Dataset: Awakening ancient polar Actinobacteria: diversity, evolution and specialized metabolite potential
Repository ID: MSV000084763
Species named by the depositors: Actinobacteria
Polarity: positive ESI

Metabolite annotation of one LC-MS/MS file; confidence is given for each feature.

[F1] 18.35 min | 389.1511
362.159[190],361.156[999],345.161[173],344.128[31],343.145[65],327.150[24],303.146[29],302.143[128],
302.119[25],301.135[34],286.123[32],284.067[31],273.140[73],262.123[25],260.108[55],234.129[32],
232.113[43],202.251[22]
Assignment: Tentative composition C23H21N2O4+. Likely class: Camptothecins. Confidence 0.78.

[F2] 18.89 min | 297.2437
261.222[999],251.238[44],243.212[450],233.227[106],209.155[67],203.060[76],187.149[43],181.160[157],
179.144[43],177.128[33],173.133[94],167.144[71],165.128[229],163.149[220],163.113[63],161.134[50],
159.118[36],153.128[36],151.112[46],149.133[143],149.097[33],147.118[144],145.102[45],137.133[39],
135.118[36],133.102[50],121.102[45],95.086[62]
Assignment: Composition C18H33O3+; not identified further. Confidence 1.00.

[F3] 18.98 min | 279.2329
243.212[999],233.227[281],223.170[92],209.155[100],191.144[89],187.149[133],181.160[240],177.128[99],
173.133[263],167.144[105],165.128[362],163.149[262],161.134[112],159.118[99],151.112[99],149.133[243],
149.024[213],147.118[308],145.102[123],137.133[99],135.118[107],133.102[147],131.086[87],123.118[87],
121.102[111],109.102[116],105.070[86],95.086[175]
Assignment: Composition C18H31O2+; not identified further. Confidence 1.00.

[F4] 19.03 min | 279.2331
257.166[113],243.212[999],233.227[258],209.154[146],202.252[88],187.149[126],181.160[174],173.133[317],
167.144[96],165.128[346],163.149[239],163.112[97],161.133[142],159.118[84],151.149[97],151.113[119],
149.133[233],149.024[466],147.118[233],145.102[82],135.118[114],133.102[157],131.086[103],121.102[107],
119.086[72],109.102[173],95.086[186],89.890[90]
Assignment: Composition C18H31O2+; not identified further. Confidence 1.00.

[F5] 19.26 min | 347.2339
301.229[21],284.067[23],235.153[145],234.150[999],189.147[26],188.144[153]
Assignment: Ion C20H31N2O3+, likely [M+H]+ of C20H30N2O3; structure open. Likely class: Carboxylic acids and derivatives. Confidence 0.97.
Structure candidates for C20H30N2O3 [M+H]+, most likely first: CC(C)CC(NC(Cc1ccccc1)C(=O)N1CCCCC1)C(=O)O (in silico) (11%); something else (89%)

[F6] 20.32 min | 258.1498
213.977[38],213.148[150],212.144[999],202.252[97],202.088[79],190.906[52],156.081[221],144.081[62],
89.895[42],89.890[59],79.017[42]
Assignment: Ion C16H20NO2+, likely [M+H]+ of C16H19NO2; structure open. Confidence 0.98.

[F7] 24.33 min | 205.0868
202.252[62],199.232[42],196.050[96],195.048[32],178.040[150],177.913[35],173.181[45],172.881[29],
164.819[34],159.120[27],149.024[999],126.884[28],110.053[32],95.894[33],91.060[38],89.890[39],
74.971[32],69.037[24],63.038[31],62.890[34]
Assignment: Composition C12H13O3+; not identified further. Confidence 0.94.

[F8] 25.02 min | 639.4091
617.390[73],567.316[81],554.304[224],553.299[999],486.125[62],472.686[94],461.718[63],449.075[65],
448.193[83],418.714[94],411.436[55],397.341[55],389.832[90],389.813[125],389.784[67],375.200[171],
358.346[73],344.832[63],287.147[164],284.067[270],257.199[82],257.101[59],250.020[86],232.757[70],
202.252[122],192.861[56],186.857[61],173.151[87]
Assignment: Unknown.

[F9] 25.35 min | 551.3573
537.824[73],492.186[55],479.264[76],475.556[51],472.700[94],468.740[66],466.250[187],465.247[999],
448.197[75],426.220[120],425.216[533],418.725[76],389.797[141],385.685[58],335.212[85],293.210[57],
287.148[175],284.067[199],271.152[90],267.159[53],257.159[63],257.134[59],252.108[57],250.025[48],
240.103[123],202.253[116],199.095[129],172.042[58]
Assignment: Ion C29H52NaO8+, likely [M+Na]+ of C29H52O8; structure open. Likely class: Benzene and substituted derivatives. Confidence 0.92.
Structure candidates for C29H52O8 [M+Na]+, most likely first: CCCCCCC(C)(C)c1ccc(OCCOCCOCCOCCOCCOCCOCCO)cc1 (30%); CCC(C)(C)CC(C)(C)c1ccc(OCCOCCOCCOCCOCCOCCOCCO)cc1 (in silico) (6%); something else (64%)

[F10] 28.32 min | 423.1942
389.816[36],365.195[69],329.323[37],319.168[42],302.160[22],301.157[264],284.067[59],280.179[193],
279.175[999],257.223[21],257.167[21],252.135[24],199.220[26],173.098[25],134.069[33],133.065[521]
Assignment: Unknown.

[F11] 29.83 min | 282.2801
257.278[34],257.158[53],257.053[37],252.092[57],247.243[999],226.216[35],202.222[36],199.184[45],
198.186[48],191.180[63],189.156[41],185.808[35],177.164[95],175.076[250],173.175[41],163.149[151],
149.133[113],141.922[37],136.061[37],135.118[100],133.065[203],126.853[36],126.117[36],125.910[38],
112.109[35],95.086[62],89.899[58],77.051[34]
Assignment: Composition C18H36NO+; not identified further. Confidence 1.00.

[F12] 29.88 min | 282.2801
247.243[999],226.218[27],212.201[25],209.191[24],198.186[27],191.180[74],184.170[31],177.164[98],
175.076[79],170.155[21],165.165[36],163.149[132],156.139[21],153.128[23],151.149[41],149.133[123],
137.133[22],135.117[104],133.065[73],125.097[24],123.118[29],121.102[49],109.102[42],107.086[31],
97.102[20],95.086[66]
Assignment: Composition C18H36NO+; not identified further. Likely class: Fatty Acyls. Confidence 1.00.

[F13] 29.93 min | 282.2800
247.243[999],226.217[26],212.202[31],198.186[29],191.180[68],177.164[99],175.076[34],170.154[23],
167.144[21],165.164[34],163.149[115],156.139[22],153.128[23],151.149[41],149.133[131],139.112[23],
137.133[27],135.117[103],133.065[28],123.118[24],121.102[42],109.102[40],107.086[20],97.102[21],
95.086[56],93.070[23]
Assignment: Composition C18H36NO+; not identified further. Likely class: Fatty Acyls. Confidence 1.00.

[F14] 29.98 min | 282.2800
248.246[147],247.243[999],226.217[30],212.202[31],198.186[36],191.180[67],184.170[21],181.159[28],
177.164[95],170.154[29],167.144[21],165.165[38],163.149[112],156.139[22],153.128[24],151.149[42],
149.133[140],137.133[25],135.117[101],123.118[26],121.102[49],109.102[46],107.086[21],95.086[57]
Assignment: Composition C18H36NO+; not identified further. Likely class: Fatty Acyls. Confidence 1.00.

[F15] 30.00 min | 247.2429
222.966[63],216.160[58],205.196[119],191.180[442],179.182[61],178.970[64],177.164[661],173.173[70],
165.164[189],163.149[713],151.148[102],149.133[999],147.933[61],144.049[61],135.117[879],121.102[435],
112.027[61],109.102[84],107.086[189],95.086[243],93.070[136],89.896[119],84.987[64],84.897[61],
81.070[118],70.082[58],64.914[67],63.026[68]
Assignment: Composition C18H31+; not identified further. May be an in-source fragment. Confidence 1.00.

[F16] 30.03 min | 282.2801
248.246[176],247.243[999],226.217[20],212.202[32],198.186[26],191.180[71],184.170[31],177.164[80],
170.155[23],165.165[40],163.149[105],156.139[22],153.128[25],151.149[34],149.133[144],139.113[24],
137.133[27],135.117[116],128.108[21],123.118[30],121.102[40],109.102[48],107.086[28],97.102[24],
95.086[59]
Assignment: Composition C18H36NO+; not identified further. Likely class: Fatty Acyls. Confidence 1.00.

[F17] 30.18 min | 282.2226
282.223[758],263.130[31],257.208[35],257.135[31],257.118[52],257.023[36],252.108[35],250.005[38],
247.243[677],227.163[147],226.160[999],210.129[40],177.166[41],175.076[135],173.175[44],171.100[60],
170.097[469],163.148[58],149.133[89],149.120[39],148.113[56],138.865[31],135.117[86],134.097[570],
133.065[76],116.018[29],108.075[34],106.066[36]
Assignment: Ion C20H28N+, likely [M+H]+ of C20H27N; structure open. Likely class: Benzene and substituted derivatives. Confidence 0.97.
Structure candidates for C20H27N [M+H]+, most likely first: DBDPA, CC(C)(C)c1ccc(Nc2ccc(C(C)(C)C)cc2)cc1 (28%); something else (72%)

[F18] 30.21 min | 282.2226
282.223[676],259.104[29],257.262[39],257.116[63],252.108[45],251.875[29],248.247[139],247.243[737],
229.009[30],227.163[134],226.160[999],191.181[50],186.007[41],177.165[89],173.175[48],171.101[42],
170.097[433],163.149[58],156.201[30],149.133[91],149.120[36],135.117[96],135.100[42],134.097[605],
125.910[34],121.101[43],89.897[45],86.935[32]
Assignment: Ion C20H28N+, likely [M+H]+ of C20H27N; structure open. Confidence 0.96.
Structure candidates for C20H27N [M+H]+, most likely first: DBDPA, CC(C)(C)c1ccc(Nc2ccc(C(C)(C)C)cc2)cc1 (28%); something else (72%)

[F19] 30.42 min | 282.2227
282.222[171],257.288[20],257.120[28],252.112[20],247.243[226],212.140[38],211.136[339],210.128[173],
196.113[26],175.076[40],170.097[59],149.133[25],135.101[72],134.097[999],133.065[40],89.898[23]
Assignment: Ion C20H28N+, likely [M+H]+ of C20H27N; structure open. Likely class: Benzene and substituted derivatives. Confidence 0.96.
Structure candidates for C20H27N [M+H]+, most likely first: N-phenyl-4-(2,4,4-trimethylpentan-2-yl)aniline, CC(C)(C)CC(C)(C)c1ccc(Nc2ccccc2)cc1 (32%); DBDPA, CC(C)(C)c1ccc(Nc2ccc(C(C)(C)C)cc2)cc1 (4%); something else (64%)

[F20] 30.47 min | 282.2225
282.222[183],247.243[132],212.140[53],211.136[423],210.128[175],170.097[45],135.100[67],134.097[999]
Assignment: Ion C20H28N+, likely [M+H]+ of C20H27N; structure open. Likely class: Benzene and substituted derivatives. Confidence 0.99.
Structure candidates for C20H27N [M+H]+, most likely first: N-phenyl-4-(2,4,4-trimethylpentan-2-yl)aniline, CC(C)(C)CC(C)(C)c1ccc(Nc2ccccc2)cc1 (32%); DBDPA, CC(C)(C)c1ccc(Nc2ccc(C(C)(C)C)cc2)cc1 (4%); something else (64%)

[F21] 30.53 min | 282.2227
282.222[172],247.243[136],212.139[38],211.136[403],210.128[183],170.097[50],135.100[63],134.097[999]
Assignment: Ion C20H28N+, likely [M+H]+ of C20H27N; structure open. Confidence 0.99.
Structure candidates for C20H27N [M+H]+, most likely first: N-phenyl-4-(2,4,4-trimethylpentan-2-yl)aniline, CC(C)(C)CC(C)(C)c1ccc(Nc2ccccc2)cc1 (32%); DBDPA, CC(C)(C)c1ccc(Nc2ccc(C(C)(C)C)cc2)cc1 (4%); something else (64%)

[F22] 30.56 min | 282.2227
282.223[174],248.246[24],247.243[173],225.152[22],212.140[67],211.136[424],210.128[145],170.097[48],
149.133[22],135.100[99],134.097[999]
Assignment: Ion C20H28N+, likely [M+H]+ of C20H27N; structure open. Confidence 0.98.
Structure candidates for C20H27N [M+H]+, most likely first: N-phenyl-4-(2,4,4-trimethylpentan-2-yl)aniline, CC(C)(C)CC(C)(C)c1ccc(Nc2ccccc2)cc1 (32%); DBDPA, CC(C)(C)c1ccc(Nc2ccc(C(C)(C)C)cc2)cc1 (4%); something else (64%)
